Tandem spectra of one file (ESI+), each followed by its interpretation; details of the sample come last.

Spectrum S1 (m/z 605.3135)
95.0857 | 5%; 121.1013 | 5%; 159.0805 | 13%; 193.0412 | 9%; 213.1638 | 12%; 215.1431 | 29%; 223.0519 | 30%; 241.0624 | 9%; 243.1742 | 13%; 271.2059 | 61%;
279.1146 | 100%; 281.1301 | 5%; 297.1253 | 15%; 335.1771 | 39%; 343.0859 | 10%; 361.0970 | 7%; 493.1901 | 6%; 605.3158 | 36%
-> [M+H]+ of C33H50O6P2. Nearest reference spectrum Bis (2,4-di-tert-butylphenyl) pentaerythritol diphosphite, CC(C)(C)c1ccc(OP2OCC3(CO2)COP(Oc2ccc(C(C)(C)C)cc2C(C)(C)C)OC3)c(C(C)(C)C)c1; the fit is partial, so an isomer is as likely. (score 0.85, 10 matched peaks). It comes off at 56.1 min.
Peak assignments: 159.0805 C11H11O+; 213.1638 C16H21+; 215.1431 C15H19O+; 223.0519 C11H12O3P+; 243.1742 C17H23O+; 271.2059 C19H27O+; 279.1146 C15H20O3P+; 335.1771 C19H28O3P+; 605.3158 C33H51O6P2+ (precursor)

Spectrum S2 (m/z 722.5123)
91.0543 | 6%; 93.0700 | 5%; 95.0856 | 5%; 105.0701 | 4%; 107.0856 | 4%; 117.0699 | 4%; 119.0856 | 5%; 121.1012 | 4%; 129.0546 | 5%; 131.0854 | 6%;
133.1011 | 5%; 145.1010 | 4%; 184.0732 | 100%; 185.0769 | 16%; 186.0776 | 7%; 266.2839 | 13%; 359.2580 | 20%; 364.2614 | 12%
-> The ion is C41H73NO7P+. Likely class: Glycerophospholipids. Confidence 1.00. It comes off at 51.9 min.
Peak assignments: 91.0543 C7H7+; 93.0700 C7H9+; 95.0856 C7H11+; 117.0699 C9H9+; 119.0856 C9H11+; 129.0546 C6H9O3+; 131.0854 C10H11+; 133.1011 C10H13+; 184.0732 C5H15NO4P+; 266.2839 C18H36N+; 359.2580 C23H35O3+; 364.2614 C18H39NO4P+

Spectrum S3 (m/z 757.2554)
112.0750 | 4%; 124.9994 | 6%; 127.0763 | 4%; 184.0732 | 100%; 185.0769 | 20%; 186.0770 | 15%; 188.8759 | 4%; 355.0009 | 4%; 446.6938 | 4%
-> No confident match or formula. It comes off at 47.4 min.

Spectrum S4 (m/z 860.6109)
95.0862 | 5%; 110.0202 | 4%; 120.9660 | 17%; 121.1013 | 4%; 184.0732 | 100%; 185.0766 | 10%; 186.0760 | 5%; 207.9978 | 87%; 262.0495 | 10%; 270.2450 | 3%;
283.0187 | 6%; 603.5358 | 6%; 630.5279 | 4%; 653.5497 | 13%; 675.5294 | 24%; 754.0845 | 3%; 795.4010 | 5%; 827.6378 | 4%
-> Lipid: PC 42:7 (C50H86NO8P, [M+H]+). Only the total of carbons and double bonds is known. It comes off at 49.7 min.
Peak assignments: 95.0862 C7H11+; 184.0732 C5H15NO4P+; 603.5358 C39H71O4+; 675.5294 C38H76O7P+ (loss of C12H11NO)

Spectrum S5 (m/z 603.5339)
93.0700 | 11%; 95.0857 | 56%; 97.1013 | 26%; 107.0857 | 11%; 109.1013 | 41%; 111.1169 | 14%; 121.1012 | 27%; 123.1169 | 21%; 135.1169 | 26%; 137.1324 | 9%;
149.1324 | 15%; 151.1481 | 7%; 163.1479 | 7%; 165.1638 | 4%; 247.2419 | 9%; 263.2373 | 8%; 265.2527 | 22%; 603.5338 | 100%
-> C39H71O4+; most likely C39H72O5 as [M+H-H2O]+. No structure assigned. Likely class: Glycerolipids. Confidence 0.91. It comes off at 47.8 min.
Peak assignments: 93.0700 C7H9+; 95.0857 C7H11+; 97.1013 C7H13+; 107.0857 C8H11+; 109.1013 C8H13+; 111.1169 C8H15+; 121.1012 C9H13+; 123.1169 C9H15+; 135.1169 C10H15+; 137.1324 C10H17+; 149.1324 C11H17+; 151.1481 C11H19+; 163.1479 C12H19+; 165.1638 C12H21+; 247.2419 C18H31+; 263.2373 C18H31O+; 265.2527 C18H33O+; 603.5338 C39H71O4+ (precursor)

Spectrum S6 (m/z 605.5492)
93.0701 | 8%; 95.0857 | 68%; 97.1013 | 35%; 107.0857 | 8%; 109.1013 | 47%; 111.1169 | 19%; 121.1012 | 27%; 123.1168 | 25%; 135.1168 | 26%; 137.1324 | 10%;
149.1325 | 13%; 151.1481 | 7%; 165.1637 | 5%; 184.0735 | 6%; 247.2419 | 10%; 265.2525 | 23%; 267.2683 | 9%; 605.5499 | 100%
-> C39H73O4+; most likely C39H74O5 as [M+H-H2O]+. No structure assigned. Likely class: Glycerolipids. Confidence 0.95. It comes off at 51.6 min.
Peak assignments: 93.0701 C7H9+; 95.0857 C7H11+; 97.1013 C7H13+; 107.0857 C8H11+; 109.1013 C8H13+; 111.1169 C8H15+; 121.1012 C9H13+; 123.1168 C9H15+; 135.1168 C10H15+; 137.1324 C10H17+; 149.1325 C11H17+; 151.1481 C11H19+; 165.1637 C12H21+; 247.2419 C18H31+; 265.2525 C18H33O+; 267.2683 C18H35O+; 605.5499 C39H73O4+ (precursor)

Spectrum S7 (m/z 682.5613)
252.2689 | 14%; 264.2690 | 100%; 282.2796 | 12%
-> C40H76NO7+; most likely C40H77NO8 as [M+H-H2O]+. No structure assigned. Likely class: Sphingolipids. Confidence 0.99. It comes off at 50.7 min.
Peak assignments: 252.2689 C17H34N+; 264.2690 C18H34N+; 282.2796 C18H36NO+

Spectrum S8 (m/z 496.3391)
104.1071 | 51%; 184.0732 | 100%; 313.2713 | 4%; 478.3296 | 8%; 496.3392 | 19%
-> [M+H]+ of LPC 16:0, C24H50NO7P (rule-based lipid annotation). Branching and the place of the chain on the backbone are not determined. It comes off at 52.6 min.
Peak assignments: 104.1071 C5H14NO+; 184.0732 C5H15NO4P+; 478.3296 C24H49NO6P+ (loss of H2O); 496.3392 C24H51NO7P+ (precursor)

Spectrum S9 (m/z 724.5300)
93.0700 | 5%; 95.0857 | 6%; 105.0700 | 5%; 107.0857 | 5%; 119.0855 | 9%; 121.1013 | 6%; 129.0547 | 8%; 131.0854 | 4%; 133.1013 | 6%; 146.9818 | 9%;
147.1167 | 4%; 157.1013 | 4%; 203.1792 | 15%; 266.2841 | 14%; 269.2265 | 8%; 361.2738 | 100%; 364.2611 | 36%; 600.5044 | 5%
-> The ion is C41H75NO7P+. Likely class: Glycerophospholipids. Confidence 1.00. It comes off at 56.0 min.
Peak assignments: 93.0700 C7H9+; 95.0857 C7H11+; 105.0700 C8H9+; 107.0857 C8H11+; 119.0855 C9H11+; 121.1013 C9H13+; 129.0547 C6H9O3+; 131.0854 C10H11+; 133.1013 C10H13+; 147.1167 C11H15+; 203.1792 C15H23+; 266.2841 C18H36N+; 269.2265 C20H29+; 361.2738 C23H37O3+; 364.2611 C18H39NO4P+

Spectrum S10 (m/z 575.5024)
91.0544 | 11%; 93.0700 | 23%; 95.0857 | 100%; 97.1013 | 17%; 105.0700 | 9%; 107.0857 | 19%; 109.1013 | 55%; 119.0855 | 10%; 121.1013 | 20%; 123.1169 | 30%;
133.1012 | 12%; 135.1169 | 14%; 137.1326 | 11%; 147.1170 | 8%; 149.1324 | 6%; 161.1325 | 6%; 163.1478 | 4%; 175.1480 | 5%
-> The ion is C37H67O4+. Likely class: Glycerolipids. Confidence 0.99. It comes off at 52.6 min.
Peak assignments: 91.0544 C7H7+; 93.0700 C7H9+; 95.0857 C7H11+; 97.1013 C7H13+; 105.0700 C8H9+; 107.0857 C8H11+; 109.1013 C8H13+; 119.0855 C9H11+; 121.1013 C9H13+; 123.1169 C9H15+; 133.1012 C10H13+; 135.1169 C10H15+; 137.1326 C10H17+; 147.1170 C11H15+; 149.1324 C11H17+; 161.1325 C12H17+; 163.1478 C12H19+; 175.1480 C13H19+

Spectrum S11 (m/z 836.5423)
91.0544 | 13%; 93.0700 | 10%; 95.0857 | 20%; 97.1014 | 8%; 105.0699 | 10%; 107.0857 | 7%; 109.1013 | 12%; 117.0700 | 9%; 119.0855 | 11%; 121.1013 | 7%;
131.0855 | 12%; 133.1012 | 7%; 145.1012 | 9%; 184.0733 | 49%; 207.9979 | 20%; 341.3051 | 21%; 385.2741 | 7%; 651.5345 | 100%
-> PS 40:6, C46H78NO10P, [M+H]+; phosphatidylserine by its class-specific fragments. Sum composition; the individual chains are not resolved. It comes off at 48.7 min.
Peak assignments: 91.0544 C7H7+; 93.0700 C7H9+; 95.0857 C7H11+; 97.1014 C7H13+; 105.0699 C8H9+; 107.0857 C8H11+; 109.1013 C8H13+; 117.0700 C9H9+; 119.0855 C9H11+; 121.1013 C9H13+; 131.0855 C10H11+; 133.1012 C10H13+; 145.1012 C11H13+; 341.3051 C21H41O3+; 385.2741 C25H37O3+

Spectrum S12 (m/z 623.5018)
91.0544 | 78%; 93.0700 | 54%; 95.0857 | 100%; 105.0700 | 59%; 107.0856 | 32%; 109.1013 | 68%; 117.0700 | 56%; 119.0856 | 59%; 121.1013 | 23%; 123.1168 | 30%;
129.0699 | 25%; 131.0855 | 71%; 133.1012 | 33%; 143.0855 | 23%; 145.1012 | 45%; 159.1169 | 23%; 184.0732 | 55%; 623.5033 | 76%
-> Precursor ion composition C41H67O4+; no structure assigned. It comes off at 51.4 min.
Peak assignments: 91.0544 C7H7+; 93.0700 C7H9+; 95.0857 C7H11+; 105.0700 C8H9+; 107.0856 C8H11+; 109.1013 C8H13+; 117.0700 C9H9+; 119.0856 C9H11+; 121.1013 C9H13+; 123.1168 C9H15+; 129.0699 C10H9+; 131.0855 C10H11+; 133.1012 C10H13+; 143.0855 C11H11+; 145.1012 C11H13+; 159.1169 C12H15+; 184.0732 C9H12O4+•; 623.5033 C41H67O4+ (precursor)

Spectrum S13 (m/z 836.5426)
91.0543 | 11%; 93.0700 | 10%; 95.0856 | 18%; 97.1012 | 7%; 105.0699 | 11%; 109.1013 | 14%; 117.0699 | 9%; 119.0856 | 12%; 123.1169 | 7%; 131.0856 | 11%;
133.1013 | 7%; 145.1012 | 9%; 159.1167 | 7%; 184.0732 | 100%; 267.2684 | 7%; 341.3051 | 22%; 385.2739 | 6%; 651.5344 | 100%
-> Fragments are those of a phosphatidylserine. Mass fits PS 40:6, C46H78NO10P, as [M+H]+. Sum composition; the individual chains are not resolved. It comes off at 47.7 min.
Peak assignments: 91.0543 C7H7+; 93.0700 C7H9+; 95.0856 C7H11+; 97.1012 C7H13+; 105.0699 C8H9+; 109.1013 C8H13+; 117.0699 C9H9+; 119.0856 C9H11+; 123.1169 C9H15+; 131.0856 C10H11+; 133.1013 C10H13+; 145.1012 C11H13+; 159.1167 C12H15+; 267.2684 C18H35O+; 341.3051 C21H41O3+; 385.2739 C25H37O3+

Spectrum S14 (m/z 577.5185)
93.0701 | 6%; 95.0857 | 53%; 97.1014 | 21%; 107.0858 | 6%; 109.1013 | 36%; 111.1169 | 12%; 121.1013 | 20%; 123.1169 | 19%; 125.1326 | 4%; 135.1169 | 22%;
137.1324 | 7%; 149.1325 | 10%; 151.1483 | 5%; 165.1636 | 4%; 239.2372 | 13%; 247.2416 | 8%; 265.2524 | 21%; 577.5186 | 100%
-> The ion is C37H69O4+. Likely class: Glycerolipids. Confidence 1.00. It comes off at 47.9 min.
Peak assignments: 93.0701 C7H9+; 95.0857 C7H11+; 97.1014 C7H13+; 107.0858 C8H11+; 109.1013 C8H13+; 111.1169 C8H15+; 121.1013 C9H13+; 123.1169 C9H15+; 125.1326 C9H17+; 135.1169 C10H15+; 137.1324 C10H17+; 149.1325 C11H17+; 151.1483 C11H19+; 165.1636 C12H21+; 239.2372 C16H31O+; 247.2416 C18H31+; 265.2524 C18H33O+; 577.5186 C37H69O4+ (precursor)

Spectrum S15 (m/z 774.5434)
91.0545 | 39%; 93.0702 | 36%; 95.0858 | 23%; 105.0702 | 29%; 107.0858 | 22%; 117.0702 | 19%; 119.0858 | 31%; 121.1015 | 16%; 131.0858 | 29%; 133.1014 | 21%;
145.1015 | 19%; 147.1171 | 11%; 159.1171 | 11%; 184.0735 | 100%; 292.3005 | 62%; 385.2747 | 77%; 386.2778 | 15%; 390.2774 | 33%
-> The ion is C45H77NO7P+. Likely class: Glycerophospholipids. Confidence 0.99. It comes off at 53.6 min.
Peak assignments: 91.0545 C7H7+; 93.0702 C7H9+; 95.0858 C7H11+; 105.0702 C8H9+; 107.0858 C8H11+; 117.0702 C9H9+; 119.0858 C9H11+; 121.1015 C9H13+; 131.0858 C10H11+; 133.1014 C10H13+; 145.1015 C11H13+; 147.1171 C11H15+; 159.1171 C12H15+; 184.0735 C5H15NO4P+; 292.3005 C20H38N+; 385.2747 C25H37O3+

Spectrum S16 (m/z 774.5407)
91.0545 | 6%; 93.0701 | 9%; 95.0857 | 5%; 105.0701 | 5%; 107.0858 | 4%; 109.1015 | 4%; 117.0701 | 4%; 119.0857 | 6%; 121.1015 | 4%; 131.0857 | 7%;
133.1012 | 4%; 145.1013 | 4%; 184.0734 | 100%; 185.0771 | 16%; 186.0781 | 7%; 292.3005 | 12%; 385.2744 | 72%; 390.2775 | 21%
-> The ion is C45H77NO7P+. Likely class: Glycerophospholipids. Confidence 0.99. It comes off at 54.7 min.
Peak assignments: 91.0545 C7H7+; 93.0701 C7H9+; 95.0857 C7H11+; 105.0701 C8H9+; 107.0858 C8H11+; 119.0857 C9H11+; 131.0857 C10H11+; 133.1012 C10H13+; 184.0734 C5H15NO4P+; 292.3005 C20H38N+; 385.2744 C25H37O3+

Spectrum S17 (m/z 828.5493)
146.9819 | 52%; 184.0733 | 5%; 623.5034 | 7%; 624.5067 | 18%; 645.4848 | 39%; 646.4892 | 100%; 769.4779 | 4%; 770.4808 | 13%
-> The ion is C46H80NNaO8P+. Likely class: Glycerophospholipids. Confidence 0.98. It comes off at 51.0 min.
Peak assignments: 146.9819 C2H5NaO4P+; 624.5067 C35H72NNaO4P+; 769.4779 C43H71NaO8P+ (loss of C3H9N)

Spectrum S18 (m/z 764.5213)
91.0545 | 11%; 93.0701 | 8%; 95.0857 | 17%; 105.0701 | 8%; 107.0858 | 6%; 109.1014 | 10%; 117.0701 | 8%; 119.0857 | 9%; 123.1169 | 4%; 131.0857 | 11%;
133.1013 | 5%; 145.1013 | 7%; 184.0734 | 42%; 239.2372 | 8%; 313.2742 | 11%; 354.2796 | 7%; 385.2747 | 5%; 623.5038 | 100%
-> The ion is C43H75NO8P+. Likely class: Glycerophospholipids. Confidence 1.00. It comes off at 51.7 min.
Peak assignments: 91.0545 C7H7+; 93.0701 C7H9+; 95.0857 C7H11+; 105.0701 C8H9+; 107.0858 C8H11+; 109.1014 C8H13+; 117.0701 C9H9+; 119.0857 C9H11+; 123.1169 C9H15+; 131.0857 C10H11+; 133.1013 C10H13+; 145.1013 C11H13+; 184.0734 C5H15NO4P+; 239.2372 C16H31O+; 313.2742 C19H37O3+; 354.2796 C24H36NO+; 385.2747 C25H37O3+; 623.5038 C41H67O4+ (loss of C2H8NO4P)

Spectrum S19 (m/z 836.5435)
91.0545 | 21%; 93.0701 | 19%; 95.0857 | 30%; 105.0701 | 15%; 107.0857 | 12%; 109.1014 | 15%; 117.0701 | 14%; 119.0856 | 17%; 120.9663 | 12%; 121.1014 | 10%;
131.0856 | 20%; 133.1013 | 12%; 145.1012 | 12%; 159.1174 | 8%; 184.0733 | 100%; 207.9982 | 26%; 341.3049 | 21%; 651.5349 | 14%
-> [M+H]+ of PS 40:6, C46H78NO10P. Confidence 0.96. It comes off at 50.0 min.
Peak assignments: 91.0545 C7H7+; 93.0701 C7H9+; 95.0857 C7H11+; 105.0701 C8H9+; 107.0857 C8H11+; 109.1014 C8H13+; 117.0701 C9H9+; 119.0856 C9H11+; 121.1014 C9H13+; 131.0856 C10H11+; 133.1013 C10H13+; 145.1012 C11H13+; 159.1174 C12H15+; 184.0733 C5H15NO4P+; 341.3049 C21H41O3+

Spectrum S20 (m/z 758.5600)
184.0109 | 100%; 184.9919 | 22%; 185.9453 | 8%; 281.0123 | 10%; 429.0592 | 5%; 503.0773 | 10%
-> Unknown. It comes off at 48.5 min.

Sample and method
Source: Mus musculus
Instrument: LTQ Orbitrap Velos
Study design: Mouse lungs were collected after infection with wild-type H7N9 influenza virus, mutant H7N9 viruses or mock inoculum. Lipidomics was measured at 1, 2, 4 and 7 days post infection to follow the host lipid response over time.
Sample metadata: material: lung; method: lipidomics LC-MS/MS positive mode, LTQ Orbitrap Velos; time: 1 days
Title: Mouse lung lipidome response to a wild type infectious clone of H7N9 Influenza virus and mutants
Keywords: omics, lipidomics, H7N9
Accession: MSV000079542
